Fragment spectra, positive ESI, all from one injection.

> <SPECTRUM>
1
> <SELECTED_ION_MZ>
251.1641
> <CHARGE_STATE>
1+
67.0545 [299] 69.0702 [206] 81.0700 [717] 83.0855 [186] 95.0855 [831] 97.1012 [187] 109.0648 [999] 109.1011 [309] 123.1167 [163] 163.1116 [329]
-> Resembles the [M+H-H2O]+ spectrum of FA 18:3;O2 (m/z 293.2111); the precursor differs by -C3H6. Ion formula C15H23O3+. The link is tentative. Elutes at 4.7 min.
Peak formulas, by exact mass: 67.0545 C5H7+; 69.0702 C5H9+; 81.0700 C6H9+; 83.0855 C6H11+; 95.0855 C7H11+; 97.1012 C7H13+; 109.0648 C7H9O+; 109.1011 C8H13+; 123.1167 C9H15+; 163.1116 C11H15O+ (loss of C4H8O2)

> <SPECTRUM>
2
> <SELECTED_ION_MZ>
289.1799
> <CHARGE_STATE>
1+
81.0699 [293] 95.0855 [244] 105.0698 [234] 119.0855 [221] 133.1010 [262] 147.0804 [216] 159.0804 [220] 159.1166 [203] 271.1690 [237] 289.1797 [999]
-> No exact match. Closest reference: FA 18:4+1O, CCC=CCC1C(=O)C=CC1CCCCCCCC(=O)O ([M+H-H2O]+ 275.2006), shifted by +13.9793 (+O -H2). That gives C18H25O3+. The link is tentative. Elutes at 4.8 min.
Peak formulas, by exact mass: 81.0699 C6H9+; 95.0855 C7H11+; 105.0698 C8H9+; 119.0855 C9H11+; 147.0804 C10H11O+; 159.0804 C11H11O+; 159.1166 C12H15+; 271.1690 C18H23O2+ (loss of H2O); 289.1797 precursor

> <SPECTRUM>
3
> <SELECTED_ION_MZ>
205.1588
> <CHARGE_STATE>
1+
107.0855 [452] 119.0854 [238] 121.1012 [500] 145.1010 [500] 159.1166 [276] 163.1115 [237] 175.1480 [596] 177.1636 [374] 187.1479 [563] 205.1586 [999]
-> Composition C14H21O+; not identified further. Elutes at 4.6 min.
Peak formulas, by exact mass: 107.0855 C8H11+ (loss of C6H10O); 119.0854 C9H11+ (loss of C5H10O); 159.1166 C12H15+ (loss of C2H6O); 163.1115 C11H15O+ (loss of C3H6); 175.1480 C13H19+ (loss of CH2O); 177.1636 C13H21+ (loss of CO); 187.1479 C14H19+ (loss of H2O); 205.1586 precursor

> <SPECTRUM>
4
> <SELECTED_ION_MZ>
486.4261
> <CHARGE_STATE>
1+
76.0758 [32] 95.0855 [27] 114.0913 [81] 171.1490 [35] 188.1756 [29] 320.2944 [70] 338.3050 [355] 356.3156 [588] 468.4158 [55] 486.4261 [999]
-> Level 4: C27H55N3O4 | [M+H]+. Elutes at 4.8 min.
Peak formulas, by exact mass: 76.0758 C3H10NO+; 95.0855 C7H11+; 114.0913 C6H12NO+; 171.1490 C9H19N2O+; 188.1756 C9H22N3O+; 338.3050 C21H40NO2+; 356.3156 C21H42NO3+; 468.4158 C27H54N3O3+ (loss of H2O); 486.4261 precursor

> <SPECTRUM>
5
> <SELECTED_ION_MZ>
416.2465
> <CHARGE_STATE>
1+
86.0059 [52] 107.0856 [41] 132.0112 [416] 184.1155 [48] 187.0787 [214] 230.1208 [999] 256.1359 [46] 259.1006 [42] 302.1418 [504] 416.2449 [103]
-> C21H38NO5S+ fits the precursor and fragments; [M+H]+ of C21H37NO5S. Structure not assigned. Elutes at 4.5 min.
Peak formulas, by exact mass: 86.0059 C3H4NS+; 107.0856 C8H11+; 132.0112 C4H6NO2S+; 184.1155 C10H18NS+; 187.0787 C9H15O2S+; 230.1208 C11H20NO2S+; 256.1359 C13H22NO2S+; 259.1006 C12H19O4S+; 302.1418 C14H24NO4S+; 416.2449 precursor

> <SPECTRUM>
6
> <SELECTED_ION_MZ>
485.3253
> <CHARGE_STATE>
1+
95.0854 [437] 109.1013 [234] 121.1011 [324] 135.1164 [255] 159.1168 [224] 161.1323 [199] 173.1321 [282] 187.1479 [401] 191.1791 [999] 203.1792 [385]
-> Level 3: related to the [M+H-H2O]+ ion of Asiatic Acid, CC1CCC2(C(=O)O)CCC3(C)C(=CCC4C5(C)CC(O)C(O)C(C)(CO)C5CCC43C)C2C1C, with +O -H2 (+13.9793 Da). That gives C30H45O5+. The link is tentative. Elutes at 4.9 min.
Peak formulas, by exact mass: 95.0854 C7H11+; 109.1013 C8H13+; 159.1168 C12H15+; 161.1323 C12H17+; 173.1321 C13H17+; 187.1479 C14H19+; 191.1791 C14H23+; 203.1792 C15H23+

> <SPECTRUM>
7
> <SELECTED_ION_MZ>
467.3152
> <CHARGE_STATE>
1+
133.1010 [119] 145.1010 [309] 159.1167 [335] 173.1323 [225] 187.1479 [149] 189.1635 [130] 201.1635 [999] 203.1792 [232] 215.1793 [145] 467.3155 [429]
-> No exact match. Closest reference: a known compound, C=C(C)C1CCC2(C(=O)O)CCC3(C)C(CCC4C5(C)CCC(=O)C(C)(C)C5C(O)CC43C)C12 ([M+H-H2O]+ 453.3363), shifted by +13.9793 (+O -H2). Ion formula C30H43O4+. The link is tentative. Elutes at 4.7 min.
Peak formulas, by exact mass: 159.1167 C12H15+; 173.1323 C13H17+; 187.1479 C14H19+; 189.1635 C14H21+; 201.1635 C15H21+; 203.1792 C15H23+; 215.1793 C16H23+; 467.3155 precursor

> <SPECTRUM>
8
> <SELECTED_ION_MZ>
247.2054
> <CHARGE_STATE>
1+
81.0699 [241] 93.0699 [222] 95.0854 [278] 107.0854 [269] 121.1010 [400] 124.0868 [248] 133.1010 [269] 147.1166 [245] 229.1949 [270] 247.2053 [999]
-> Composition C17H27O+; not identified further. Elutes at 4.7 min.
Peak formulas, by exact mass: 81.0699 C6H9+; 93.0699 C7H9+; 95.0854 C7H11+; 107.0854 C8H11+; 229.1949 C17H25+ (loss of H2O); 247.2053 precursor

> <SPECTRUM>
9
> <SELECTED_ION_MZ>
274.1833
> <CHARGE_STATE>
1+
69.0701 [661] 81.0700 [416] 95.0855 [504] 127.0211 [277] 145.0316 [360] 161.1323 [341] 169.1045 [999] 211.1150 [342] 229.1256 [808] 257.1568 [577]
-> Composition C14H28NO2S+; not identified further. Elutes at 4.5 min.
Peak formulas, by exact mass: 69.0701 C5H9+; 81.0700 C6H9+; 95.0855 C7H11+; 127.0211 C6H7OS+; 145.0316 C6H9O2S+; 161.1323 C12H17+; 169.1045 C10H17S+; 211.1150 C12H19OS+ (loss of C2H9NO); 229.1256 C12H21O2S+ (loss of C2H7N); 257.1568 C14H25O2S+ (loss of NH3)

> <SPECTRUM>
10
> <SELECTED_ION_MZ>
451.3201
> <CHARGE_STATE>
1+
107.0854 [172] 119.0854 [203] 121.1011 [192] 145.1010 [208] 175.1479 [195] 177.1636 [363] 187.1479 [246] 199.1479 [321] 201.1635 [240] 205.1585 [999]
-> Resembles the [M+H-H2O]+ spectrum of 3-Hydroxy-11-ursen-28,13-olide (CC1CCC23CCC4(C)C5(C)CCC6C(C)(C)C(O)CCC6(C)C5C=CC4(OC2=O)C3C1C, m/z 437.3414); the precursor differs by +O -H2. That gives C30H43O3+. Treat the relationship as a lead only. Elutes at 4.5 min.
Peak formulas, by exact mass: 107.0854 C8H11+; 119.0854 C9H11+; 175.1479 C13H19+; 177.1636 C13H21+; 187.1479 C14H19+; 199.1479 C15H19+; 201.1635 C15H21+; 205.1585 C14H21O+

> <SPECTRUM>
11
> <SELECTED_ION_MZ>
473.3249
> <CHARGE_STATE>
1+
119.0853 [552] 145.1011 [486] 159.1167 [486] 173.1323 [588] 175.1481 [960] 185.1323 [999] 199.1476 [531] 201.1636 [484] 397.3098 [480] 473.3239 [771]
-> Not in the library, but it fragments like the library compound (C=C(C)C1CCC2(C(=O)O)CCC3(C)C(CCC4C5(C)CCC(=O)C(C)(C)C5C(O)CC43C)C12) offset by +1.9793 = +O -CH2. So [M+H]+ of C29H44O5. The scaffold is a hypothesis. Elutes at 4.7 min.
Peak formulas, by exact mass: 119.0853 C9H11+; 159.1167 C12H15+; 173.1323 C13H17+; 175.1481 C13H19+; 185.1323 C14H17+; 199.1476 C15H19+; 201.1636 C15H21+; 473.3239 precursor

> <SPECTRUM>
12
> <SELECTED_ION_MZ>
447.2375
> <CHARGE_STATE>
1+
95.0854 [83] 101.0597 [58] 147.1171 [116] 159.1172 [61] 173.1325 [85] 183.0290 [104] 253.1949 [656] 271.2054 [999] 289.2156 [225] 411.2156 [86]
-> Formula only (level 4): C25H34O7, [M+H]+. Elutes at 4.9 min.
Peak formulas, by exact mass: 95.0854 C7H11+; 101.0597 C5H9O2+; 159.1172 C12H15+; 173.1325 C13H17+; 183.0290 C8H7O5+; 253.1949 C19H25+; 271.2054 C19H27O+; 289.2156 C19H29O2+; 411.2156 C25H31O5+ (loss of 2 H2O)

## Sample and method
Source given for the study: environmental samples
Instrument: Q Exactive
Study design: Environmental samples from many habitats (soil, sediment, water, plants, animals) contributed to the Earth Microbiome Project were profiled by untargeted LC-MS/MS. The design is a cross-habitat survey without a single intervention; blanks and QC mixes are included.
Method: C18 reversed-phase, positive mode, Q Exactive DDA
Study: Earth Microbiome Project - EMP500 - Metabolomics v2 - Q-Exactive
